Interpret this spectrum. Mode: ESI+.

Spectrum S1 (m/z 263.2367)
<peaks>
  263.2368  999 "precursor"
  95.0860  829 "C7H11+ (C11H20O lost)"
  109.1015  812 "C8H13+ (C10H18O lost)"
  123.0806  738
  121.1013  705
  245.2263  684 "C18H29+ (H2O lost)"
  137.0961  651
  107.0858  628 "C8H11+ (C10H20O lost)"
  123.1170  607
  135.1168  512
  119.0857  500 "C9H11+ (C9H20O lost)"
  147.1168  468 "C11H15+ (C7H16O lost)"
  133.1012  467
  81.0704  451 "C6H9+ (C12H22O lost)"
  161.1324  416 "C12H17+ (C6H14O lost)"
  175.1481  413 "C13H19+ (C5H12O lost)"
  189.1638  348 "C14H21+ (C4H10O lost)"
  149.1324  321 "C11H17+ (C7H14O lost)"
  187.1481  300
  93.0703  279 "C7H9+ (C11H22O lost)"
  203.1430  257
  151.1117  230 "C10H15O+ (C8H16 lost)"
  137.1324  229 "C10H17+ (C8H14O lost)"
  165.1274  223 "C11H17O+ (C7H14 lost)"
  105.0702  218 "C8H9+ (C10H22O lost)"
  185.1325  209
  125.0962  209
  109.0651  203 "C7H9O+ (C11H22 lost)"
  205.1952  195 "C15H25+ (C3H6O lost)"
  145.1012  192
  151.1481  190 "C11H19+ (C7H12O lost)"
  231.1377  185
  203.1792  183 "C15H23+ (C3H8O lost)"
  111.0808  182 "C7H11O+ (C11H20 lost)"
  179.1431  181 "C12H19O+ (C6H12 lost)"
  83.0860  178 "C6H11+ (C12H20O lost)"
</peaks>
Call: The ion is C18H31O+. Class: Fatty Acyls. Estimated probability 1.00. Retention time: 10.1 min.

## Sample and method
Source given for the study: environmental samples
Acquired on: Q Exactive
Setting: California Current Ecosystem, open ocean
Extract: solid-phase extraction, PPL cartridge
Material: seawater dissolved organic matter
Data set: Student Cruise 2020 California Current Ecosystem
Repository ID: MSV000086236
